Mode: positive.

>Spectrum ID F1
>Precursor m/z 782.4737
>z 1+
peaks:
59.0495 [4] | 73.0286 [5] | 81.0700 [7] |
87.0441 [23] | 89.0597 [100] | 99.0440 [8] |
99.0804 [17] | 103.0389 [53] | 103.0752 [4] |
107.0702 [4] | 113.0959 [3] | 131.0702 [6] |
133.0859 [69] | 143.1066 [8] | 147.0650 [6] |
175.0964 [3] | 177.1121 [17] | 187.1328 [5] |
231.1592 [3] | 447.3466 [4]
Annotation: Ion C34H72NO18+, likely [M+NH4]+ of C34H68O18; structure open. Observed at 2.6 min.
Annotated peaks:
187.1328 = C10H19O3+
177.1121 = C8H17O4+
147.0650 = C6H11O4+
143.1066 = C8H15O2+
131.0702 = C6H11O3+
103.0752 = C5H11O2+
103.0389 = C4H7O3+
99.0804 = C6H11O+
99.0440 = C5H7O2+
89.0597 = C4H9O2+
87.0441 = C4H7O2+
81.0700 = C6H9+
73.0286 = C3H5O2+

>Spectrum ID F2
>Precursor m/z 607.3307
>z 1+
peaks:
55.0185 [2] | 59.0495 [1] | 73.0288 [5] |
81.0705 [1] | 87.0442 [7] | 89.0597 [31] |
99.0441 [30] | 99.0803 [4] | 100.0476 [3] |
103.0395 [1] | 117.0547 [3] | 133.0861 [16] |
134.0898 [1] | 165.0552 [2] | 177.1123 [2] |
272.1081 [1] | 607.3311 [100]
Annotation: Ion C27H52NaO13+, likely [M+Na]+ of C27H52O13; structure open. Another ion of the same compound would help confirm this. Observed at 2.9 min.
Annotated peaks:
607.3311 = C27H52NaO13+ (precursor)
177.1123 = C8H17O4+
165.0552 = C9H9O3+
117.0547 = C5H9O3+
103.0395 = C4H7O3+
99.0803 = C6H11O+
99.0441 = C5H7O2+
89.0597 = C4H9O2+
87.0442 = C4H7O2+
73.0288 = C3H5O2+
59.0495 = C3H7O+
55.0185 = C3H3O+

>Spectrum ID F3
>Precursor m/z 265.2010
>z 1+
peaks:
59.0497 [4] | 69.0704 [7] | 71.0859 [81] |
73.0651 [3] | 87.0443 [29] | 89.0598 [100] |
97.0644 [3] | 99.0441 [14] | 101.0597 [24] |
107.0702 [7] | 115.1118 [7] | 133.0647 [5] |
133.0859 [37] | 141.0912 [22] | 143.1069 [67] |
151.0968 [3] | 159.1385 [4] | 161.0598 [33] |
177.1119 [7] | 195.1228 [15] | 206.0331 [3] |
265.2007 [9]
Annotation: Ion C13H29O5+, likely [M+H]+ of C13H28O5; structure open. Likely class: Organooxygen compounds. Observed at 2.8 min.
Possible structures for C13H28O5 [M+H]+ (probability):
2-[2-[2-[2-(2-methylbutoxy)ethoxy]ethoxy]ethoxy]ethanol, CCC(C)COCCOCCOCCOCCO (11%)
2-[2-[2-[2-(3-methylbutoxy)ethoxy]ethoxy]ethoxy]ethanol, CC(C)CCOCCOCCOCCOCCO (4%)
2-[2-[2-(2-pentoxyethoxy)ethoxy]ethoxy]ethanol, CCCCCOCCOCCOCCOCCO (4%)
something else (81%)
Annotated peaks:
265.2007 = C13H29O5+ (precursor)
195.1228 = C8H19O5+ (C5H10 lost)
177.1119 = C8H17O4+ (C5H12O lost)
143.1069 = C8H15O2+ (C5H14O3 lost)
141.0912 = C8H13O2+ (C5H16O3 lost)
115.1118 = C7H15O+ (C6H14O4 lost)
107.0702 = C4H11O3+ (C9H18O2 lost)
101.0597 = C5H9O2+ (C8H20O3 lost)
99.0441 = C5H7O2+ (C8H22O3 lost)
89.0598 = C4H9O2+ (C9H20O3 lost)
87.0443 = C4H7O2+ (C9H22O3 lost)
71.0859 = C5H11+ (C8H18O5 lost)
69.0704 = C5H9+ (C8H20O5 lost)

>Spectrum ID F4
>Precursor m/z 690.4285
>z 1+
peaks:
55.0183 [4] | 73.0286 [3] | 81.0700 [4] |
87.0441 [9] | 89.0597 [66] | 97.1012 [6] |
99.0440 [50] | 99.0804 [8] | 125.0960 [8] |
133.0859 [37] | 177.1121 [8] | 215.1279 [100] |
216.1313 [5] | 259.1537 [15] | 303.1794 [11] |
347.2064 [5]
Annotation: Ion C31H64NO15+, likely [M+NH4]+ of C31H60O15; structure open. Observed at 2.9 min.
Possible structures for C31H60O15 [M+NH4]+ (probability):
O=C(O)CCCCCCCC(=O)OCCOCCOCCOCCOCCOCCOCCOCCOCCOCCOCCO (in silico) (20%)
something else (80%)
Annotated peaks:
347.2064 = C17H31O7+
303.1794 = C15H27O6+
259.1537 = C13H23O5+
215.1279 = C11H19O4+
177.1121 = C8H17O4+
125.0960 = C8H13O+
99.0804 = C6H11O+
99.0440 = C5H7O2+
97.1012 = C7H13+
89.0597 = C4H9O2+
87.0441 = C4H7O2+

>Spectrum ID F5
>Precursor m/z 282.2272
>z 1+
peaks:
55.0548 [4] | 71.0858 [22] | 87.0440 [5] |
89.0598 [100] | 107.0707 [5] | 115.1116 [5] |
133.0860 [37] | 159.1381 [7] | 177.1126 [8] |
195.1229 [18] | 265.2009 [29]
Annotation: Ion C13H32NO5+, likely [M+NH4]+ of C13H28O5; structure open. Likely class: Organooxygen compounds. Observed at 2.9 min.
Annotated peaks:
265.2009 = C13H29O5+ (NH3 lost)
195.1229 = C8H19O5+ (C5H13N lost)
115.1116 = C7H15O+ (C6H17NO4 lost)
107.0707 = C4H11O3+ (C9H21NO2 lost)
89.0598 = C4H9O2+ (C9H23NO3 lost)
87.0440 = C4H7O2+ (C9H25NO3 lost)
71.0858 = C5H11+

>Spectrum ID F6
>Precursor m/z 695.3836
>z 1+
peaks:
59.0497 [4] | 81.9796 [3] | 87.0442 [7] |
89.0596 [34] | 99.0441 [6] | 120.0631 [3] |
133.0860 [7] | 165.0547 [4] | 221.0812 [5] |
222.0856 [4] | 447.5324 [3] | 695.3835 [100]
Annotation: Ion C31H60NaO15+, likely [M+Na]+ of C31H60O15; structure open. Another ion of the same compound would help confirm this. Observed at 2.9 min.
Annotated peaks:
695.3835 = C31H60NaO15+ (precursor)
221.0812 = C12H13O4+
165.0547 = C9H9O3+
99.0441 = C5H7O2+
89.0596 = C4H9O2+
87.0442 = C4H7O2+
59.0497 = C3H7O+

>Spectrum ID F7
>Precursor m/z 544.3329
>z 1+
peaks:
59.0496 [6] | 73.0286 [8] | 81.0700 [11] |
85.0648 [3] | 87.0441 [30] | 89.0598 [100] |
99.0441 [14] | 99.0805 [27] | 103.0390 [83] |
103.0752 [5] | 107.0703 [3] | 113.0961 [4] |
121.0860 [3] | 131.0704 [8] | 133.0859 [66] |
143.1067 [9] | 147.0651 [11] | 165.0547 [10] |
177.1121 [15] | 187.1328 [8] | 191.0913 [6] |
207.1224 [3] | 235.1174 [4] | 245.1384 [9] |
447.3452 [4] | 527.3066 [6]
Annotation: Ion C24H50NO12+, likely [M+NH4]+ of C24H46O12; structure open. Observed at 2.7 min.
Annotated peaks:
527.3066 = C24H47O12+ (NH3 lost)
245.1384 = C12H21O5+
235.1174 = C10H19O6+
191.0913 = C8H15O5+
187.1328 = C10H19O3+
177.1121 = C8H17O4+
165.0547 = C9H9O3+
147.0651 = C6H11O4+
143.1067 = C8H15O2+
131.0704 = C6H11O3+
103.0752 = C5H11O2+
103.0390 = C4H7O3+
99.0805 = C6H11O+
99.0441 = C5H7O2+
89.0598 = C4H9O2+
87.0441 = C4H7O2+
81.0700 = C6H9+
73.0286 = C3H5O2+
59.0496 = C3H7O+

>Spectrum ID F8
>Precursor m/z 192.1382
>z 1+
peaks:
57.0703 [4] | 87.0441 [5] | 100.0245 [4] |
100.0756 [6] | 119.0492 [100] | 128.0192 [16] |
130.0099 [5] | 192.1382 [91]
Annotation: The ion is C12H18NO+. Observed at 3.2 min.
Annotated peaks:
192.1382 = C12H18NO+ (precursor)
119.0492 = C8H7O+ (C4H11N lost)
100.0756 = C5H10NO+ (C7H8 lost)
57.0703 = C4H9+ (C8H9NO lost)

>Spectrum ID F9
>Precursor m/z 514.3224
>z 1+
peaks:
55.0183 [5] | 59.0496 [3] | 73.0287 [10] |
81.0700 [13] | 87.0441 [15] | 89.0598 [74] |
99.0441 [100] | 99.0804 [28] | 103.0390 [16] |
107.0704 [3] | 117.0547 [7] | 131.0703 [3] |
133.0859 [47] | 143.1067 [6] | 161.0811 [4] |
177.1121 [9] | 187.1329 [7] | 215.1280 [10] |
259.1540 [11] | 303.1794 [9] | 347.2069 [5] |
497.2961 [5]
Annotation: Ion C23H48NO11+, likely [M+NH4]+ of C23H44O11; structure open. Observed at 2.7 min.
Annotated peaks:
497.2961 = C23H45O11+ (NH3 lost)
259.1540 = C13H23O5+
215.1280 = C11H19O4+
187.1329 = C10H19O3+
177.1121 = C8H17O4+
143.1067 = C8H15O2+
117.0547 = C5H9O3+
103.0390 = C4H7O3+
99.0804 = C6H11O+
99.0441 = C5H7O2+
89.0598 = C4H9O2+
87.0441 = C4H7O2+
81.0700 = C6H9+
73.0287 = C3H5O2+
55.0183 = C3H3O+

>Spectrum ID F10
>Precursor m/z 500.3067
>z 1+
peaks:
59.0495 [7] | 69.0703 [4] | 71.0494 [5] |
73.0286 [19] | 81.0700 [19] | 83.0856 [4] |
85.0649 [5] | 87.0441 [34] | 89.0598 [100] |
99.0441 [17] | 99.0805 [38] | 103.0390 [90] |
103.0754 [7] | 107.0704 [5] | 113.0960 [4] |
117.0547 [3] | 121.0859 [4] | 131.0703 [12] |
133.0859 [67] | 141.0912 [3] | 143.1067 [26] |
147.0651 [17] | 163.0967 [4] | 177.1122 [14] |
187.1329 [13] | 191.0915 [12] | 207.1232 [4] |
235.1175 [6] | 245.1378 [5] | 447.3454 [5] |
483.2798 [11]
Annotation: Ion C22H46NO11+, likely [M+NH4]+ of C22H42O11; structure open. Likely class: Carboxylic acids and derivatives. Observed at 2.7 min.
Annotated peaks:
483.2798 = C22H43O11+ (NH3 lost)
245.1378 = C12H21O5+
235.1175 = C10H19O6+
191.0915 = C8H15O5+
187.1329 = C10H19O3+
177.1122 = C8H17O4+
163.0967 = C7H15O4+
147.0651 = C6H11O4+
143.1067 = C8H15O2+
131.0703 = C6H11O3+
121.0859 = C5H13O3+
107.0704 = C4H11O3+
103.0754 = C5H11O2+
103.0390 = C4H7O3+
99.0805 = C6H11O+
99.0441 = C5H7O2+
89.0598 = C4H9O2+
87.0441 = C4H7O2+
85.0649 = C5H9O+
81.0700 = C6H9+
73.0286 = C3H5O2+
71.0494 = C4H7O+
59.0495 = C3H7O+

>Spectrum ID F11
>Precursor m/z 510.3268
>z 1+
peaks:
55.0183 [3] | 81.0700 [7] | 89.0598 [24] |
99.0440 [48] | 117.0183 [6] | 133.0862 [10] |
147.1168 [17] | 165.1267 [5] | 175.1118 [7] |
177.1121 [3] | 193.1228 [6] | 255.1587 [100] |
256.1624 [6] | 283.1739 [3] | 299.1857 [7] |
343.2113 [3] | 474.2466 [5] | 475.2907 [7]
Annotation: Ion C24H48NO10+, likely [M+NH4]+ of C24H44O10; structure open. Observed at 3.2 min.
Annotated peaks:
475.2907 = C24H43O9+ (H2O + NH3 lost)
255.1587 = C14H23O4+
193.1228 = C12H17O2+
175.1118 = C12H15O+
165.1267 = C11H17O+
147.1168 = C11H15+
117.0183 = C4H5O4+
99.0440 = C5H7O2+
89.0598 = C4H9O2+
81.0700 = C6H9+

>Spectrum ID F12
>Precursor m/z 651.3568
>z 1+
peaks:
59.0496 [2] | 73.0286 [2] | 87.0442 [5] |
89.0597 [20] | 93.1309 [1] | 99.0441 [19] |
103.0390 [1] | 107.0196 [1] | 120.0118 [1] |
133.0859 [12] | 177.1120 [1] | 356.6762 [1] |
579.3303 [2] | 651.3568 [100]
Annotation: Ion C29H56NaO14+, likely [M+Na]+ of C29H56O14; structure open. Another ion of the same compound would help confirm this. Observed at 2.9 min.
Annotated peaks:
651.3568 = C29H56NaO14+ (precursor)
177.1120 = C8H17O4+
103.0390 = C4H7O3+
99.0441 = C5H7O2+
89.0597 = C4H9O2+
87.0442 = C4H7O2+
73.0286 = C3H5O2+
59.0496 = C3H7O+

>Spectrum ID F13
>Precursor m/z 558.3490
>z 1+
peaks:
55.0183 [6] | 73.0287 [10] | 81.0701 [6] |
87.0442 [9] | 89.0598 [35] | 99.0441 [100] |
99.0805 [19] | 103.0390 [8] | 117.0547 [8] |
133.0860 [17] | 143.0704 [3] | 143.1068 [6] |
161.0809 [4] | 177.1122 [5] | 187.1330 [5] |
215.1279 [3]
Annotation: Ion C25H52NO12+, likely [M+NH4]+ of C25H48O12; structure open. Observed at 2.8 min.
Annotated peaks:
187.1330 = C10H19O3+
177.1122 = C8H17O4+
143.1068 = C8H15O2+
117.0547 = C5H9O3+
103.0390 = C4H7O3+
99.0805 = C6H11O+
99.0441 = C5H7O2+
89.0598 = C4H9O2+
87.0442 = C4H7O2+
81.0701 = C6H9+
73.0287 = C3H5O2+
55.0183 = C3H3O+

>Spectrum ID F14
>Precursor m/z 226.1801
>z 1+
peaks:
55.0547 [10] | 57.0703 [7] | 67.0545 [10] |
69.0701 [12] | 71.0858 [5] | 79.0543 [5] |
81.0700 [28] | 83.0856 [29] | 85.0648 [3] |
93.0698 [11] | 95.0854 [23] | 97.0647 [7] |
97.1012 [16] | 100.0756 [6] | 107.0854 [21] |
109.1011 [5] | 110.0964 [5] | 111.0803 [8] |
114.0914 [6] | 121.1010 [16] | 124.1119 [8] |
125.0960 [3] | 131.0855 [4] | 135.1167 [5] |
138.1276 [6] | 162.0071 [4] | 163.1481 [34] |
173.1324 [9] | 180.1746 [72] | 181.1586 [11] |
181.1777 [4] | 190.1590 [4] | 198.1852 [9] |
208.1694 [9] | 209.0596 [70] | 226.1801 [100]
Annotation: The ion is C13H24NO2+. Observed at 3.0 min.
Annotated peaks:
226.1801 = C13H24NO2+ (precursor)
208.1694 = C13H22NO+ (H2O lost)
198.1852 = C12H24NO+ (CO lost)
190.1590 = C13H20N+ (2 H2O lost)
181.1586 = C12H21O+ (CH3NO lost)
180.1746 = C12H22N+ (CH2O2 lost)
173.1324 = C13H17+ (2 H2O + NH3 lost)
163.1481 = C12H19+ (CH5NO2 lost)
138.1276 = C9H16N+ (C4H8O2 lost)
135.1167 = C10H15+ (C3H9NO2 lost)
131.0855 = C10H11+ (C3H13NO2 lost)
125.0960 = C8H13O+ (C5H11NO lost)
124.1119 = C8H14N+ (C5H10O2 lost)
121.1010 = C9H13+ (C4H11NO2 lost)
114.0914 = C6H12NO+ (C7H12O lost)
111.0803 = C7H11O+ (C6H13NO lost)
110.0964 = C7H12N+ (C6H12O2 lost)
109.1011 = C8H13+ (C5H11NO2 lost)
107.0854 = C8H11+ (C5H13NO2 lost)
100.0756 = C5H10NO+ (C8H14O lost)
97.1012 = C7H13+ (C6H11NO2 lost)
97.0647 = C6H9O+ (C7H15NO lost)
95.0854 = C7H11+ (C6H13NO2 lost)
93.0698 = C7H9+ (C6H15NO2 lost)
85.0648 = C5H9O+ (C8H15NO lost)
83.0856 = C6H11+ (C7H13NO2 lost)
81.0700 = C6H9+ (C7H15NO2 lost)
79.0543 = C6H7+ (C7H17NO2 lost)
71.0858 = C5H11+ (C8H13NO2 lost)
69.0701 = C5H9+ (C8H15NO2 lost)
67.0545 = C5H7+ (C8H17NO2 lost)
57.0703 = C4H9+ (C9H15NO2 lost)
55.0547 = C4H7+ (C9H17NO2 lost)

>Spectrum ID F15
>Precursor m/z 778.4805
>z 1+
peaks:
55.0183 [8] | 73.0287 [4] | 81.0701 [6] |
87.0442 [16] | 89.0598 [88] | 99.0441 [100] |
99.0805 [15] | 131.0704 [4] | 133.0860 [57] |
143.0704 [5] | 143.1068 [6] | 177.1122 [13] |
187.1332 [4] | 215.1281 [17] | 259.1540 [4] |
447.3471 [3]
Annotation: Ion C35H72NO17+, likely [M+NH4]+ of C35H68O17; structure open. Observed at 3.0 min.
Possible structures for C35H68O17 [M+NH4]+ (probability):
C#CCOCCOCCOCCOCCOCCOCCOCCOCCOCCOCCOCCOCCOCCOCCOCCOCCO (16%)
something else (84%)
Annotated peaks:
215.1281 = C11H19O4+
187.1332 = C10H19O3+
177.1122 = C8H17O4+
143.1068 = C8H15O2+
143.0704 = C7H11O3+
131.0704 = C6H11O3+
99.0805 = C6H11O+
99.0441 = C5H7O2+
89.0598 = C4H9O2+
87.0442 = C4H7O2+
81.0701 = C6H9+
73.0287 = C3H5O2+
55.0183 = C3H3O+

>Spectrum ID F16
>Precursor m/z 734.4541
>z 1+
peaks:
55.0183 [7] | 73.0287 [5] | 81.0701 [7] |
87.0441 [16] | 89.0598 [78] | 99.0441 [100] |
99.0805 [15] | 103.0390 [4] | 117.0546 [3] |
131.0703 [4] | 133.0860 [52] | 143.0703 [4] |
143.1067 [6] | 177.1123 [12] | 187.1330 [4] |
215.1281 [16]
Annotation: Ion C33H68NO16+, likely [M+NH4]+ of C33H64O16; structure open. Observed at 2.9 min.
Annotated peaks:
215.1281 = C11H19O4+
187.1330 = C10H19O3+
177.1123 = C8H17O4+
143.1067 = C8H15O2+
143.0703 = C7H11O3+
99.0805 = C6H11O+
99.0441 = C5H7O2+
89.0598 = C4H9O2+
87.0441 = C4H7O2+
81.0701 = C6H9+
73.0287 = C3H5O2+
55.0183 = C3H3O+

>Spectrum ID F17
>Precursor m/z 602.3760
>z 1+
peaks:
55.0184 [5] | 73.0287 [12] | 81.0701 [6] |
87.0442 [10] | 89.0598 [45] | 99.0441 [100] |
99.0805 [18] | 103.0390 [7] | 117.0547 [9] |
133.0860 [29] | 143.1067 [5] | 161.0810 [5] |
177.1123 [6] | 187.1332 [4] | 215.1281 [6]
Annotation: Ion C27H56NO13+, likely [M+NH4]+ of C27H52O13; structure open. Observed at 2.8 min.
Annotated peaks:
215.1281 = C11H19O4+
177.1123 = C8H17O4+
161.0810 = C7H13O4+
143.1067 = C8H15O2+
117.0547 = C5H9O3+
103.0390 = C4H7O3+
99.0805 = C6H11O+
99.0441 = C5H7O2+
89.0598 = C4H9O2+
87.0442 = C4H7O2+
81.0701 = C6H9+
73.0287 = C3H5O2+
55.0184 = C3H3O+

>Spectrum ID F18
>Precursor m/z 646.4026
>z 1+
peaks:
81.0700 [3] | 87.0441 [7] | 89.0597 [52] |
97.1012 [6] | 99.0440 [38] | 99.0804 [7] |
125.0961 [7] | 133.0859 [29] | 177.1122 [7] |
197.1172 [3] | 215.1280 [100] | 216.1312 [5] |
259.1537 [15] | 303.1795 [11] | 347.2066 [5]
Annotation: Ion C29H60NO14+, likely [M+NH4]+ of C29H56O14; structure open. Observed at 2.9 min.
Possible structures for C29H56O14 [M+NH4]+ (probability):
O=C(O)CCCCCCCC(=O)OCCOCCOCCOCCOCCOCCOCCOCCOCCOCCO (in silico) (16%)
something else (84%)
Annotated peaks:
347.2066 = C17H31O7+
303.1795 = C15H27O6+
259.1537 = C13H23O5+
215.1280 = C11H19O4+
177.1122 = C8H17O4+
125.0961 = C8H13O+
99.0804 = C6H11O+
99.0440 = C5H7O2+
97.1012 = C7H13+
89.0597 = C4H9O2+
87.0441 = C4H7O2+

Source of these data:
Source given for the study: environmental samples
MS platform: Q Exactive
Preparation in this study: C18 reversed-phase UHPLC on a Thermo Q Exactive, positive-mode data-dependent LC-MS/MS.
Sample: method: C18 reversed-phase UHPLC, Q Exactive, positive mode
Study: EMP 500 Metabolomics
